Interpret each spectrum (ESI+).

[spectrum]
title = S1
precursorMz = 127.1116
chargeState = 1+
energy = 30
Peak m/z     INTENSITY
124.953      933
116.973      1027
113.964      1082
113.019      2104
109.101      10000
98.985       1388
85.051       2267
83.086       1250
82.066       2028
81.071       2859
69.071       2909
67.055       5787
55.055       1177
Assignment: Likely formula C8H14O ([M+H]+, ion C8H15O+). Likely class: Organooxygen compounds. (p = 0.95). Observed at 9.6 min.
Possible structures for C8H14O [M+H]+ (probability): 0.26 sulcatone, CC(=O)CCC=C(C)C | 0.05 5-Octen-2-one, CCC=CCCC(C)=O | 0.04 3,5-dimethylcyclohexanone, CC1CC(=O)CC(C)C1 | 0.03 5-Methyl-5-hepten-2-one, CC=C(C)CCC(C)=O | 0.62 none of these
Fragment ions: 55.055 = C4H7+ loss of C4H8O | 67.055 = C5H7+ loss of C3H8O | 69.071 = C5H9+ loss of C3H6O | 81.071 = C6H9+ loss of C2H6O | 83.086 = C6H11+ loss of C2H4O | 109.101 = C8H13+ loss of H2O

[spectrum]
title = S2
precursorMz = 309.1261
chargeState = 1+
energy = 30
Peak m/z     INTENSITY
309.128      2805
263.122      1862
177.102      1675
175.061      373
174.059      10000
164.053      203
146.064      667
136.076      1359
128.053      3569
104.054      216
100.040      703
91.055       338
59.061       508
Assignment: Composition C15H21N2O3S+; not identified further. Likely class: Carboxylic acids and derivatives. (p = 1.00). Observed at 9.7 min.
Fragment ions: 59.061 = C2H7N2+ | 100.040 = C4H6NO2+ | 128.053 = C6H10NS+ | 136.076 = C8H10NO+ | 146.064 = C6H12NOS+ | 174.059 = C7H12NO2S+ | 177.102 = C10H13N2O+ | 263.122 = C14H19N2OS+ loss of CH2O2 | 309.128 = C15H21N2O3S+ precursor

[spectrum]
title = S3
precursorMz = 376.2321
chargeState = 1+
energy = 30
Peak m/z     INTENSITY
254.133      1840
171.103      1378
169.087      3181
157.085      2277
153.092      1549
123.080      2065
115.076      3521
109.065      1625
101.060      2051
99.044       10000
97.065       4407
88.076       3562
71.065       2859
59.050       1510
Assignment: Composition C18H34NO7+; not identified further. (p = 0.95). Observed at 9.7 min.
Fragment ions: 59.050 = C3H7O+ | 97.065 = C6H9O+ | 99.044 = C5H7O2+ | 101.060 = C5H9O2+ | 109.065 = C7H9O+ | 115.076 = C6H11O2+ | 123.080 = C8H11O+ | 153.092 = C9H13O2+ | 169.087 = C9H13O3+ | 171.103 = C9H15O3+

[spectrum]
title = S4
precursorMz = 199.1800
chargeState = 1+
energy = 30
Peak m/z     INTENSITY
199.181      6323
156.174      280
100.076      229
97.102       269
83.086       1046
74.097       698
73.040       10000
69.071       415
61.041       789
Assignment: Likely formula C11H22N2O ([M+H]+, ion C11H23N2O+). (p = 0.94). Observed at 9.8 min.
Fragment ions: 69.071 = C5H9+ | 73.040 = C2H5N2O+ | 74.097 = C4H12N+ | 83.086 = C6H11+ | 199.181 = C11H23N2O+ precursor

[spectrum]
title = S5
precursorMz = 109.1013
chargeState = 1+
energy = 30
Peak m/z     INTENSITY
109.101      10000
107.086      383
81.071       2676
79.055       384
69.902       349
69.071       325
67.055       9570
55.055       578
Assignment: Composition C8H13+; not identified further. (p = 1.00). Observed at 9.8 min.
Fragment ions: 55.055 = C4H7+ loss of C4H6 | 67.055 = C5H7+ loss of C3H6 | 79.055 = C6H7+ loss of C2H6 | 81.071 = C6H9+ loss of C2H4 | 109.101 = C8H13+ precursor

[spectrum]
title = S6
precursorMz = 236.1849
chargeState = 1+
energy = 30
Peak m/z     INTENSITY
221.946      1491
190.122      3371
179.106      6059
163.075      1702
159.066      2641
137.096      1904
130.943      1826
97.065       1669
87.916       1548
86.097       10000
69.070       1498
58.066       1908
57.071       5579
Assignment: Composition C11H26NO4+; not identified further. (p = 0.98). Observed at 9.8 min.
Fragment ions: 57.071 = C4H9+ | 58.066 = C3H8N+ | 69.070 = C5H9+ | 86.097 = C5H12N+ | 97.065 = C6H9O+ | 137.096 = C9H13O+ loss of C2H13NO3

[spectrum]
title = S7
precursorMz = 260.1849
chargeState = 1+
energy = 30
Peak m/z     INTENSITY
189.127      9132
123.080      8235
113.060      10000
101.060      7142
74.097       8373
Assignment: Composition C13H26NO4+; not identified further. (p = 0.94). Observed at 9.8 min.
Fragment ions: 74.097 = C4H12N+ | 101.060 = C5H9O2+ | 113.060 = C6H9O2+ | 123.080 = C8H11O+

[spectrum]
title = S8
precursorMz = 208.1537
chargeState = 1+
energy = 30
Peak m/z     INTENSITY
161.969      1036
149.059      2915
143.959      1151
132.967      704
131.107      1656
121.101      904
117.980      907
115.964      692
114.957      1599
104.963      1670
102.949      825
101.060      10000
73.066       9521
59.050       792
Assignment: Likely formula C9H18O4 ([M+NH4]+, ion C9H22NO4+). (p = 0.98). Observed at 9.8 min.
Possible structures for C9H18O4 [M+NH4]+ (probability): 0.24 1-(1-methoxypropan-2-yloxy)propan-2-yl acetate, COCC(C)OCC(C)OC(C)=O | 0.05 2-(1-methoxypropan-2-yloxy)propyl acetate, COCC(C)OC(C)COC(C)=O | 0.05 2-(2-methoxypropoxy)propyl acetate, COC(C)COC(C)COC(C)=O | 0.66 none of these
Fragment ions: 59.050 = C3H7O+ | 73.066 = C4H9O+ | 101.060 = C5H9O2+ | 131.107 = C7H15O2+ loss of C2H7NO2

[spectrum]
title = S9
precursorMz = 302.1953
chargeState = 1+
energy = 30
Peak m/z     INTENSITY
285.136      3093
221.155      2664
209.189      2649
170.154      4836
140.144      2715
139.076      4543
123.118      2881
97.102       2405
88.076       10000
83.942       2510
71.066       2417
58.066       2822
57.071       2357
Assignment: Composition C15H28NO5+; not identified further. (p = 0.94). Observed at 9.9 min.
Fragment ions: 57.071 = C4H9+ | 58.066 = C3H8N+ | 88.076 = C4H10NO+ | 97.102 = C7H13+ | 123.118 = C9H15+ | 139.076 = C8H11O2+ | 140.144 = C9H18N+ | 221.155 = C14H21O2+ loss of CH7NO3

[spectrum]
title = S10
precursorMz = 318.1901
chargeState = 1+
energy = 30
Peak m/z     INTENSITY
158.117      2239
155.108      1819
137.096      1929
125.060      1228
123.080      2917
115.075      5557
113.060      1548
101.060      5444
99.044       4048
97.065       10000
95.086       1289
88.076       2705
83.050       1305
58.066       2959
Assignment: Composition C15H28NO6+; not identified further. (p = 0.94). Observed at 9.9 min.
Fragment ions: 83.050 = C5H7O+ | 95.086 = C7H11+ | 97.065 = C6H9O+ | 99.044 = C5H7O2+ | 101.060 = C5H9O2+ | 113.060 = C6H9O2+ | 115.075 = C6H11O2+ | 123.080 = C8H11O+ | 125.060 = C7H9O2+ | 137.096 = C9H13O+ | 155.108 = C9H15O2+ | 158.117 = C8H16NO2+

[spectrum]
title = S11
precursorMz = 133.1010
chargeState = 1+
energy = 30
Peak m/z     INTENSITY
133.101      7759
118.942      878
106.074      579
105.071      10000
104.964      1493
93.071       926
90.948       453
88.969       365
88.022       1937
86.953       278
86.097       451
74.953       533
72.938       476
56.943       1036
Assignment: Composition C10H13+; not identified further. (p = 0.99). Observed at 9.9 min.
Fragment ions: 93.071 = C7H9+ loss of C3H4 | 105.071 = C8H9+ loss of C2H4 | 133.101 = C10H13+ precursor

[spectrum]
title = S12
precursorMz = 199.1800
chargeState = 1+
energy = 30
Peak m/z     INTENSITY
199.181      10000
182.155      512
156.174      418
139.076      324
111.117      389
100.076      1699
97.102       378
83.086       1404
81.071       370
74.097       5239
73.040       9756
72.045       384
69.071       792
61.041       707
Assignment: Likely formula C11H22N2O ([M+H]+, ion C11H23N2O+). (p = 0.91). Observed at 9.9 min.
Possible structures for C11H22N2O [M+H]+ (probability): 0.10 3-cyclohexyl-1,1-diethylurea, CCN(CC)C(=O)NC1CCCCC1 | 0.90 none of these
Fragment ions: 69.071 = C5H9+ | 73.040 = C2H5N2O+ | 74.097 = C4H12N+ | 83.086 = C6H11+ | 100.076 = C5H10NO+ loss of C6H13N | 182.155 = C11H20NO+ loss of NH3 | 199.181 = C11H23N2O+ precursor

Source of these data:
Source: Homo sapiens
Acquired on: Agilent 6545 QTOF
Sample metadata: material: breast cancer cells; strain: MDA-MB-231; extract: 80% methanol; genotype: control (empty vector); chromatography: Reversed phase; Agilent InfityLab Poroshell 120 SB-C18 (100 x 2.1mm, 2.7um)
Title: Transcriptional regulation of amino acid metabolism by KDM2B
